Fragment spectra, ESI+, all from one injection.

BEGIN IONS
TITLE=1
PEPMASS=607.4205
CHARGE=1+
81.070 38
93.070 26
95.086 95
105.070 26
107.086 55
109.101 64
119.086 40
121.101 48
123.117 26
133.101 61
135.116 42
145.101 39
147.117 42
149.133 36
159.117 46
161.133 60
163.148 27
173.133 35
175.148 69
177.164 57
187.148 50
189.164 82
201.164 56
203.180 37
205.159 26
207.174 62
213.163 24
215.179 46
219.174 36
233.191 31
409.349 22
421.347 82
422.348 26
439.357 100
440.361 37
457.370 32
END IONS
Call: Likely formula C35H58O8 ([M+H]+, ion C35H59O8+). Likely class: Prenol lipids. Estimated probability 0.96. Elutes at 269 s.
Annotated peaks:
- 81.070 C6H9+
- 93.070 C7H9+
- 95.086 C7H11+
- 105.070 C8H9+
- 107.086 C8H11+
- 109.101 C8H13+
- 119.086 C9H11+
- 123.117 C9H15+
- 133.101 C10H13+
- 135.116 C10H15+
- 145.101 C11H13+
- 147.117 C11H15+
- 149.133 C11H17+
- 159.117 C12H15+
- 161.133 C12H17+
- 163.148 C12H19+
- 173.133 C13H17+
- 175.148 C13H19+
- 177.164 C13H21+
- 187.148 C14H19+
- 189.164 C14H21+
- 201.164 C15H21+
- 203.180 C15H23+
- 205.159 C14H21O+
- 207.174 C14H23O+
- 213.163 C16H21+
- 215.179 C16H23+
- 219.174 C15H23O+
- 233.191 C16H25O+
- 409.349 C29H45O+
- 439.357 C30H47O2+
- 457.370 C30H49O3+
Possible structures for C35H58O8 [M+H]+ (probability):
- 13% CC1(C)CC2C3=CCC4C5(C)CCC(O)C(C)(CO)C5CCC4(C)C3(C)CCC2(C)C(OC2OCC(O)C(O)C2O)C1O
- 5% CC1(C)CC2C3=CCC4C5(C)CCC(O)C(C)(CO)C5CCC4(C)C3(C)CCC2(C)C(O)C1OC1OCC(O)C(O)C1O
- 82% something else

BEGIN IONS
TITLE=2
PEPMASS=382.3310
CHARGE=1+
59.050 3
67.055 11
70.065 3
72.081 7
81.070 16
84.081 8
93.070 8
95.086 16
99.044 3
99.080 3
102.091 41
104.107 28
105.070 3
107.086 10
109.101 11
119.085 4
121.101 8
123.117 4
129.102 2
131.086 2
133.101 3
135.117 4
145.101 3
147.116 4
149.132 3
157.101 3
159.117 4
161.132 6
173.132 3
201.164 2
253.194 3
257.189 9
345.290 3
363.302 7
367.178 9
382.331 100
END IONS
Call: Composition C23H44NO3+; not identified further. Likely class: Fatty Acyls. Estimated probability 1.00. Elutes at 288 s.
Annotated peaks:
- 59.050 C3H7O+
- 67.055 C5H7+
- 70.065 C4H8N+
- 72.081 C4H10N+
- 81.070 C6H9+
- 84.081 C5H10N+
- 93.070 C7H9+
- 95.086 C7H11+
- 99.044 C5H7O2+
- 99.080 C6H11O+
- 102.091 C5H12NO+
- 104.107 C5H14NO+
- 105.070 C8H9+
- 107.086 C8H11+
- 109.101 C8H13+
- 119.085 C9H11+
- 123.117 C9H15+
- 131.086 C10H11+
- 133.101 C10H13+
- 135.117 C10H15+
- 145.101 C11H13+
- 147.116 C11H15+
- 149.132 C11H17+
- 157.101 C12H13+
- 159.117 C12H15+
- 161.132 C12H17+
- 173.132 C13H17+
- 201.164 C15H21+
- 382.331 precursor

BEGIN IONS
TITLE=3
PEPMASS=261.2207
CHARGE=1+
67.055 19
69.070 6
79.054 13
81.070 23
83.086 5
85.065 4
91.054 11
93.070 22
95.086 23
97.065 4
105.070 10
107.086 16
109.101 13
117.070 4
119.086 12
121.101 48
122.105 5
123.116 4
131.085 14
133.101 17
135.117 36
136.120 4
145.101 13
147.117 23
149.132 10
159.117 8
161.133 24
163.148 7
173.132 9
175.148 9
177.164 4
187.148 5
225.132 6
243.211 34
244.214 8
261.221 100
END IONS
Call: Composition C18H29O+; not identified further. Estimated probability 1.00. Elutes at 279 s.
Annotated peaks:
- 67.055 C5H7+
- 69.070 C5H9+
- 79.054 C6H7+
- 81.070 C6H9+
- 83.086 C6H11+
- 85.065 C5H9O+
- 91.054 C7H7+
- 93.070 C7H9+
- 95.086 C7H11+
- 97.065 C6H9O+
- 105.070 C8H9+
- 107.086 C8H11+
- 109.101 C8H13+
- 117.070 C9H9+
- 119.086 C9H11+
- 123.116 C9H15+
- 131.085 C10H11+
- 133.101 C10H13+
- 135.117 C10H15+
- 145.101 C11H13+
- 147.117 C11H15+
- 149.132 C11H17+
- 159.117 C12H15+
- 161.133 C12H17+
- 163.148 C12H19+ (loss of C6H10O)
- 173.132 C13H17+ (loss of C5H12O)
- 175.148 C13H19+ (loss of C5H10O)
- 177.164 C13H21+ (loss of C5H8O)
- 187.148 C14H19+ (loss of C4H10O)
- 243.211 C18H27+ (loss of H2O)
- 261.221 precursor

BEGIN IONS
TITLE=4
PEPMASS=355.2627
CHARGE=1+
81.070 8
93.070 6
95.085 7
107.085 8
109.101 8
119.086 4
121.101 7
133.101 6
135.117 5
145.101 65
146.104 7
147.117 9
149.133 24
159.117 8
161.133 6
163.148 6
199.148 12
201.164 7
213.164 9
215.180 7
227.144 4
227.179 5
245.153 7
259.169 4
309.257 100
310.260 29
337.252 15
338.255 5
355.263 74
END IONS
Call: Composition C24H35O2+; not identified further. Likely class: Steroids and steroid derivatives. Estimated probability 1.00. Elutes at 283 s.
Annotated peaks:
- 81.070 C6H9+
- 93.070 C7H9+
- 95.085 C7H11+
- 107.085 C8H11+
- 109.101 C8H13+
- 119.086 C9H11+
- 133.101 C10H13+
- 135.117 C10H15+
- 145.101 C11H13+
- 147.117 C11H15+
- 149.133 C11H17+
- 159.117 C12H15+
- 161.133 C12H17+
- 163.148 C12H19+
- 199.148 C15H19+
- 201.164 C15H21+
- 213.164 C16H21+
- 215.180 C16H23+
- 227.144 C16H19O+
- 227.179 C17H23+
- 245.153 C16H21O2+
- 259.169 C17H23O2+ (loss of C7H12)
- 309.257 C23H33+ (loss of CH2O2)
- 337.252 C24H33O+ (loss of H2O)
- 355.263 precursor

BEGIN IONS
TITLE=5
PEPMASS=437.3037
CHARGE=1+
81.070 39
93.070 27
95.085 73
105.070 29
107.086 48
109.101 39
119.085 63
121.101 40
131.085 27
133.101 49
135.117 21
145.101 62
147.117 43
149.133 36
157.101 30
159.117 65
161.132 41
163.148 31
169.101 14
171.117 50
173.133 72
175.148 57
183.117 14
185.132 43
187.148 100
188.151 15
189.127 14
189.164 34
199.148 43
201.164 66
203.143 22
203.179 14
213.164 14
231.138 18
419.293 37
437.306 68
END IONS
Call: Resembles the [M+H-H2O]+ spectrum of enoxolone (CC1(C(=O)O)CCC2(C)CCC3(C)C(=CC(=O)C4C5(C)CCC(O)C(C)(C)C5CCC43C)C2C1, m/z 453.3363); the precursor differs by -CH4. (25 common, 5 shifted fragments) That gives C29H41O3+. The link is tentative. Elutes at 281 s.
Annotated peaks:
- 81.070 C6H9+
- 93.070 C7H9+
- 95.085 C7H11+
- 105.070 C8H9+
- 107.086 C8H11+
- 109.101 C8H13+
- 119.085 C9H11+
- 131.085 C10H11+
- 133.101 C10H13+
- 135.117 C10H15+
- 145.101 C11H13+
- 147.117 C11H15+
- 149.133 C11H17+
- 157.101 C12H13+
- 159.117 C12H15+
- 161.132 C12H17+
- 163.148 C12H19+
- 169.101 C13H13+
- 171.117 C13H15+
- 173.133 C13H17+
- 175.148 C13H19+
- 183.117 C14H15+
- 185.132 C14H17+
- 187.148 C14H19+
- 189.164 C14H21+
- 199.148 C15H19+
- 201.164 C15H21+
- 419.293 C29H39O2+ (loss of H2O)
- 437.306 precursor

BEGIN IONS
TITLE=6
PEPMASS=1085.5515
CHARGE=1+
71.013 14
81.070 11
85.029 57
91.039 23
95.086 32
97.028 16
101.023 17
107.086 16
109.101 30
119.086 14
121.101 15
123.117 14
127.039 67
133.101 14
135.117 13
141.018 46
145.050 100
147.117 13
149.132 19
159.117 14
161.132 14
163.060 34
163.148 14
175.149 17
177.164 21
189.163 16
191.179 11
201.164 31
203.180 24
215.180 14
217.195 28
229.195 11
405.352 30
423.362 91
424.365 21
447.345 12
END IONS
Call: Composition C54H85O22+; not identified further. Estimated probability 0.98. Elutes at 272 s.
Annotated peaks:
- 71.013 C3H3O2+
- 81.070 C6H9+
- 85.029 C4H5O2+
- 91.039 C3H7O3+
- 95.086 C7H11+
- 97.028 C5H5O2+
- 101.023 C4H5O3+
- 107.086 C8H11+
- 109.101 C8H13+
- 119.086 C9H11+
- 123.117 C9H15+
- 127.039 C6H7O3+
- 133.101 C10H13+
- 135.117 C10H15+
- 141.018 C6H5O4+
- 145.050 C6H9O4+
- 147.117 C11H15+
- 149.132 C11H17+
- 159.117 C12H15+
- 161.132 C12H17+
- 163.060 C6H11O5+
- 163.148 C12H19+
- 175.149 C13H19+
- 177.164 C13H21+
- 189.163 C14H21+
- 191.179 C14H23+
- 201.164 C15H21+
- 203.180 C15H23+
- 215.180 C16H23+
- 217.195 C16H25+
- 229.195 C17H25+
- 405.352 C30H45+
- 423.362 C30H47O+
- 447.345 C28H47O4+

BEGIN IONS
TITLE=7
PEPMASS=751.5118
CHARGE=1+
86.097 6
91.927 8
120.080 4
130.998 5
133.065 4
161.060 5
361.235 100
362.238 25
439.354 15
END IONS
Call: Unassigned. Elutes at 286 s.

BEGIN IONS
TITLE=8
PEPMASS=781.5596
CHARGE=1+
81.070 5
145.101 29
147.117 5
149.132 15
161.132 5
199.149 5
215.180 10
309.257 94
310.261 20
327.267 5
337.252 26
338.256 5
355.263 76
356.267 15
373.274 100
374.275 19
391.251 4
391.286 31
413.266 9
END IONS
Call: Composition C48H77O8+; not identified further. Likely class: Steroids and steroid derivatives. Estimated probability 1.00. Elutes at 285 s.
Annotated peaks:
- 81.070 C6H9+
- 145.101 C11H13+
- 147.117 C11H15+
- 149.132 C11H17+
- 161.132 C12H17+
- 199.149 C15H19+
- 215.180 C16H23+
- 309.257 C23H33+
- 327.267 C23H35O+
- 337.252 C24H33O+
- 355.263 C24H35O2+
- 373.274 C24H37O3+
- 391.251 C23H35O5+
- 391.286 C24H39O4+
- 413.266 C26H37O4+

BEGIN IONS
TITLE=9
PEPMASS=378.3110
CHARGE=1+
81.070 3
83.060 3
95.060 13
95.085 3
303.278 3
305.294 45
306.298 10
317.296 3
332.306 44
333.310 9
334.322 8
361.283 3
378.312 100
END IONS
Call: Likely formula C22H39N3O2 ([M+H]+, ion C22H40N3O2+). Likely class: Carboxylic acids and derivatives. Estimated probability 0.95. Elutes at 276 s.
Annotated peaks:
- 81.070 C6H9+
- 83.060 C4H7N2+
- 95.060 C5H7N2+
- 95.085 C7H11+
- 303.278 C20H35N2+ (loss of C2H5NO2)
- 305.294 C20H37N2+ (loss of C2H3NO2)
- 317.296 C21H37N2+ (loss of CH3NO2)
- 332.306 C21H38N3+ (loss of CH2O2)
- 334.322 C21H40N3+ (loss of CO2)
- 361.283 C22H37N2O2+ (loss of NH3)
- 378.312 precursor
Possible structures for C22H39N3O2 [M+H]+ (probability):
- 19% CCCCCCCCCCCCCCCC1NC(C(=O)O)Cc2[nH]cnc21 (in silico)
- 81% something else

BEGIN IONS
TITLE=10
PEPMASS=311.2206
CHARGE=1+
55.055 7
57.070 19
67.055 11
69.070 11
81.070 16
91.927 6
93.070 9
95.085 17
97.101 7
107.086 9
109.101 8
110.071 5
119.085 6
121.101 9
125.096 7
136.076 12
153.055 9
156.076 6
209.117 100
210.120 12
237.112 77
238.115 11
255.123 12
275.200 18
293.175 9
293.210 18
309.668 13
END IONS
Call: Composition C18H31O4+; not identified further. Estimated probability 0.99. Elutes at 272 s.
Annotated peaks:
- 55.055 C4H7+
- 57.070 C4H9+
- 67.055 C5H7+
- 69.070 C5H9+
- 81.070 C6H9+
- 93.070 C7H9+
- 95.085 C7H11+
- 97.101 C7H13+
- 107.086 C8H11+
- 109.101 C8H13+
- 119.085 C9H11+
- 125.096 C8H13O+
- 153.055 C8H9O3+
- 209.117 C12H17O3+
- 275.200 C18H27O2+ (loss of 2 H2O)
- 293.210 C18H29O3+ (loss of H2O)

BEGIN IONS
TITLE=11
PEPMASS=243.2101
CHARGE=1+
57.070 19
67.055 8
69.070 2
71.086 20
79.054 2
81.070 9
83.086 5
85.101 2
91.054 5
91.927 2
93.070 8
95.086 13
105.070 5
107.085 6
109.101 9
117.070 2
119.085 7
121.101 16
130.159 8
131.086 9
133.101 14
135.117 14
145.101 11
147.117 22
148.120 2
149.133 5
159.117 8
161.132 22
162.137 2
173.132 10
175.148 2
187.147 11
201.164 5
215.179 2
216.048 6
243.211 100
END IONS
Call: Composition C18H27+; not identified further. Estimated probability 0.98. Elutes at 279 s.
Annotated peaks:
- 57.070 C4H9+
- 67.055 C5H7+
- 69.070 C5H9+
- 71.086 C5H11+
- 79.054 C6H7+
- 81.070 C6H9+
- 83.086 C6H11+
- 85.101 C6H13+
- 91.054 C7H7+
- 93.070 C7H9+
- 95.086 C7H11+
- 105.070 C8H9+
- 107.085 C8H11+
- 109.101 C8H13+
- 117.070 C9H9+
- 119.085 C9H11+
- 131.086 C10H11+
- 133.101 C10H13+
- 135.117 C10H15+
- 145.101 C11H13+ (loss of C7H14)
- 147.117 C11H15+ (loss of C7H12)
- 149.133 C11H17+ (loss of C7H10)
- 159.117 C12H15+ (loss of C6H12)
- 161.132 C12H17+ (loss of C6H10)
- 173.132 C13H17+ (loss of C5H10)
- 175.148 C13H19+ (loss of C5H8)
- 187.147 C14H19+ (loss of C4H8)
- 201.164 C15H21+ (loss of C3H6)
- 215.179 C16H23+ (loss of C2H4)
- 243.211 precursor

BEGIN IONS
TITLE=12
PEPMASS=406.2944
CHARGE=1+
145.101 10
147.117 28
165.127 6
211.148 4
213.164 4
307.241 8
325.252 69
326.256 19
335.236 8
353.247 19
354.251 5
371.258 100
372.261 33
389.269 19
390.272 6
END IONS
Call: Likely formula C24H36O4 ([M+NH4]+, ion C24H40NO4+). Likely class: Steroids and steroid derivatives. Estimated probability 0.98. Elutes at 289 s.
Annotated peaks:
- 145.101 C11H13+
- 147.117 C11H15+
- 165.127 C11H17O+
- 211.148 C16H19+
- 213.164 C16H21+
- 307.241 C23H31+ (loss of CH9NO4)
- 325.252 C23H33O+ (loss of CH7NO3)
- 335.236 C24H31O+ (loss of H9NO3)
- 353.247 C24H33O2+ (loss of 2 H2O + NH3)
- 371.258 C24H35O3+ (loss of H2O + NH3)
- 389.269 C24H37O4+ (loss of NH3)
Possible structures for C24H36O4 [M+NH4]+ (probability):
- 45% 3,12-Diketocholanic acid, CC(CCC(=O)O)C1CCC2C3CCC4CC(=O)CCC4(C)C3CC(=O)C12C
- 7% 3,7-Diketocholanic acid, CC(CCC(=O)O)C1CCC2C3C(=O)CC4CC(=O)CCC4(C)C3CCC12C
- 48% something else

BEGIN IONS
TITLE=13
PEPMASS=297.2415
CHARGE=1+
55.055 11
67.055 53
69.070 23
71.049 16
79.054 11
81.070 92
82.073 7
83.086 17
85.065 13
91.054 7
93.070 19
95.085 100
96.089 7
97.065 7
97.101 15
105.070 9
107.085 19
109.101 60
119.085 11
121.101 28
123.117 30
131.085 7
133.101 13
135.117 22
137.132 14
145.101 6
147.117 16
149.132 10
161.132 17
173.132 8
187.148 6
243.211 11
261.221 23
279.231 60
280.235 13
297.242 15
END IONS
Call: Composition C18H33O3+; not identified further. Estimated probability 1.00. Elutes at 279 s.
Annotated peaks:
- 55.055 C4H7+
- 67.055 C5H7+
- 69.070 C5H9+
- 71.049 C4H7O+
- 79.054 C6H7+
- 81.070 C6H9+
- 83.086 C6H11+
- 85.065 C5H9O+
- 91.054 C7H7+
- 93.070 C7H9+
- 95.085 C7H11+
- 97.065 C6H9O+
- 97.101 C7H13+
- 105.070 C8H9+
- 107.085 C8H11+
- 109.101 C8H13+
- 119.085 C9H11+
- 123.117 C9H15+
- 131.085 C10H11+
- 133.101 C10H13+
- 135.117 C10H15+
- 137.132 C10H17+
- 145.101 C11H13+
- 147.117 C11H15+
- 149.132 C11H17+
- 161.132 C12H17+
- 243.211 C18H27+ (loss of 3 H2O)
- 261.221 C18H29O+ (loss of 2 H2O)
- 279.231 C18H31O2+ (loss of H2O)
- 297.242 precursor

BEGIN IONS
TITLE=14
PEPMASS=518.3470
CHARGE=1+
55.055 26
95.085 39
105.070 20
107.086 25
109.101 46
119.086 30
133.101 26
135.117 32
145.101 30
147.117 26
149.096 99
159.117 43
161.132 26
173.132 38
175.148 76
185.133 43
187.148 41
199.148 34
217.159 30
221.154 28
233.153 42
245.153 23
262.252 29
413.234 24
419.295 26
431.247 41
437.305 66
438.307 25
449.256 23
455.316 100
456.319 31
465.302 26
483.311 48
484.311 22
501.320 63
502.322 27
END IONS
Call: Composition C30H48NO6+; not identified further. Estimated probability 0.99. Elutes at 281 s.
Annotated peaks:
- 55.055 C4H7+
- 95.085 C7H11+
- 105.070 C8H9+
- 107.086 C8H11+
- 109.101 C8H13+
- 119.086 C9H11+
- 133.101 C10H13+
- 135.117 C10H15+
- 145.101 C11H13+
- 147.117 C11H15+
- 149.096 C10H13O+
- 159.117 C12H15+
- 161.132 C12H17+
- 173.132 C13H17+
- 175.148 C13H19+
- 185.133 C14H17+
- 187.148 C14H19+
- 199.148 C15H19+
- 217.159 C15H21O+
- 221.154 C14H21O2+
- 233.153 C15H21O2+
- 245.153 C16H21O2+
- 262.252 C18H32N+
- 419.295 C29H39O2+ (loss of CH9NO4)
- 437.305 C29H41O3+ (loss of CH7NO3)
- 455.316 C29H43O4+ (loss of CH5NO2)
- 465.302 C30H41O4+ (loss of 2 H2O + NH3)
- 483.311 C30H43O5+ (loss of H2O + NH3)
- 501.320 C30H45O6+ (loss of NH3)

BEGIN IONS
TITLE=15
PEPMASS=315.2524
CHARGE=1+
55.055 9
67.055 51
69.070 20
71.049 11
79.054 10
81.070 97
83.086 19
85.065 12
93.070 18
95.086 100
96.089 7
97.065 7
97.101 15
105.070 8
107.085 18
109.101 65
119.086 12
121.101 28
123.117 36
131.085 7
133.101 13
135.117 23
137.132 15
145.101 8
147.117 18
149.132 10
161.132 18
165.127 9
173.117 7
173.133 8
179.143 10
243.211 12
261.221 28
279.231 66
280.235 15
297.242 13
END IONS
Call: Likely formula C18H34O4 ([M+H]+, ion C18H35O4+). Estimated probability 0.80. Elutes at 279 s.
Annotated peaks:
- 55.055 C4H7+
- 67.055 C5H7+
- 69.070 C5H9+
- 71.049 C4H7O+
- 79.054 C6H7+
- 81.070 C6H9+
- 83.086 C6H11+
- 85.065 C5H9O+
- 93.070 C7H9+
- 95.086 C7H11+
- 97.065 C6H9O+
- 97.101 C7H13+
- 105.070 C8H9+
- 107.085 C8H11+
- 109.101 C8H13+
- 119.086 C9H11+
- 123.117 C9H15+
- 131.085 C10H11+
- 133.101 C10H13+
- 135.117 C10H15+
- 137.132 C10H17+
- 145.101 C11H13+
- 147.117 C11H15+
- 149.132 C11H17+
- 161.132 C12H17+
- 165.127 C11H17O+
- 173.117 C9H17O3+
- 173.133 C13H17+
- 243.211 C18H27+ (loss of H8O4)
- 261.221 C18H29O+ (loss of 3 H2O)
- 279.231 C18H31O2+ (loss of 2 H2O)
- 297.242 C18H33O3+ (loss of H2O)
Possible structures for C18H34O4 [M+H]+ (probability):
- 10% 18-hydroxy-(9,10)-epoxy-octadecanoate, O=C(O)CCCCCCCC1OC1CCCCCCCCO
- 90% something else

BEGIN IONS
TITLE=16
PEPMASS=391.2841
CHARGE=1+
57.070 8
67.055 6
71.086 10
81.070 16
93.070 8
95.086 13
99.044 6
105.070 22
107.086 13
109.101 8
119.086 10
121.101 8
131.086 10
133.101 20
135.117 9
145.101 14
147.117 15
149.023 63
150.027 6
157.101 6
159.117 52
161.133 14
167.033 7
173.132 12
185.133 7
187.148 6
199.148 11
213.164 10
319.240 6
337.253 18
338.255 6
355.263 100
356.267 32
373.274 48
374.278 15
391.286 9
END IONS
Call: Composition C24H39O4+; not identified further. Likely class: Steroids and steroid derivatives. Estimated probability 1.00. Elutes at 276 s.
Annotated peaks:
- 57.070 C4H9+
- 67.055 C5H7+
- 71.086 C5H11+
- 81.070 C6H9+
- 93.070 C7H9+
- 95.086 C7H11+
- 99.044 C5H7O2+
- 105.070 C8H9+
- 107.086 C8H11+
- 109.101 C8H13+
- 119.086 C9H11+
- 131.086 C10H11+
- 133.101 C10H13+
- 135.117 C10H15+
- 145.101 C11H13+
- 147.117 C11H15+
- 149.023 C8H5O3+
- 157.101 C12H13+
- 159.117 C12H15+
- 161.133 C12H17+
- 167.033 C8H7O4+
- 173.132 C13H17+
- 185.133 C14H17+
- 187.148 C14H19+
- 199.148 C15H19+
- 213.164 C16H21+
- 319.240 C24H31+ (loss of H8O4)
- 337.253 C24H33O+ (loss of 3 H2O)
- 355.263 C24H35O2+ (loss of 2 H2O)
- 373.274 C24H37O3+ (loss of H2O)
- 391.286 precursor

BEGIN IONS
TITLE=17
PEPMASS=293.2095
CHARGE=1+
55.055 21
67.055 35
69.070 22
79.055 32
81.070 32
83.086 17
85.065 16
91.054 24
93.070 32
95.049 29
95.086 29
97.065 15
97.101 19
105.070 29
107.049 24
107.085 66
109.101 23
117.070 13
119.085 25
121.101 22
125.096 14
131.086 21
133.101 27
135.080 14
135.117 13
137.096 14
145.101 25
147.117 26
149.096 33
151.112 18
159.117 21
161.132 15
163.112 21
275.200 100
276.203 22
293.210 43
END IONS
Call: Composition C18H29O3+; not identified further. Likely class: Fatty Acyls. Estimated probability 1.00. Elutes at 272 s.
Annotated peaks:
- 55.055 C4H7+
- 67.055 C5H7+
- 69.070 C5H9+
- 79.055 C6H7+
- 81.070 C6H9+
- 83.086 C6H11+
- 85.065 C5H9O+
- 91.054 C7H7+
- 93.070 C7H9+
- 95.049 C6H7O+
- 95.086 C7H11+
- 97.065 C6H9O+
- 97.101 C7H13+
- 105.070 C8H9+
- 107.049 C7H7O+
- 107.085 C8H11+
- 109.101 C8H13+
- 117.070 C9H9+
- 119.085 C9H11+
- 125.096 C8H13O+
- 131.086 C10H11+
- 133.101 C10H13+
- 135.080 C9H11O+
- 135.117 C10H15+
- 137.096 C9H13O+
- 145.101 C11H13+
- 147.117 C11H15+
- 149.096 C10H13O+
- 151.112 C10H15O+
- 159.117 C12H15+
- 161.132 C12H17+
- 163.112 C11H15O+
- 275.200 C18H27O2+ (loss of H2O)
- 293.210 precursor

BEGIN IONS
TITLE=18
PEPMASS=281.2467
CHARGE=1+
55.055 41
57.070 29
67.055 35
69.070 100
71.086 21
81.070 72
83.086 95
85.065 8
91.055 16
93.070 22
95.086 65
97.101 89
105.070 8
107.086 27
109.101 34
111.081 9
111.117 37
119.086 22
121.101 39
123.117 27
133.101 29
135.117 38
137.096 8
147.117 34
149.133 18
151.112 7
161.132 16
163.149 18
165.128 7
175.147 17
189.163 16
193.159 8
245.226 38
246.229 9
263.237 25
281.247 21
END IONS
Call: Composition C18H33O2+; not identified further. Likely class: Fatty Acyls. Estimated probability 1.00. Elutes at 270 s.
Annotated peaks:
- 55.055 C4H7+
- 57.070 C4H9+
- 67.055 C5H7+
- 69.070 C5H9+
- 71.086 C5H11+
- 81.070 C6H9+
- 83.086 C6H11+
- 85.065 C5H9O+
- 91.055 C7H7+
- 93.070 C7H9+
- 95.086 C7H11+
- 97.101 C7H13+
- 105.070 C8H9+
- 107.086 C8H11+
- 109.101 C8H13+
- 111.081 C7H11O+
- 111.117 C8H15+
- 119.086 C9H11+
- 123.117 C9H15+
- 133.101 C10H13+
- 135.117 C10H15+
- 137.096 C9H13O+
- 147.117 C11H15+
- 149.133 C11H17+
- 151.112 C10H15O+
- 163.149 C12H19+
- 165.128 C11H17O+
- 193.159 C13H21O+ (loss of C5H12O)
- 245.226 C18H29+ (loss of 2 H2O)
- 263.237 C18H31O+ (loss of H2O)
- 281.247 precursor

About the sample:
Organism or sample type: Mus musculus
MS platform: Q Exactive
Preparation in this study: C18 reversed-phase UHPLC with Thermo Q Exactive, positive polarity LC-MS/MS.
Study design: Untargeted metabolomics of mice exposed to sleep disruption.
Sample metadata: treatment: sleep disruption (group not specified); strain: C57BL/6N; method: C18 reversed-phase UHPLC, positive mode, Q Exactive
Study: ONR MouseStudy
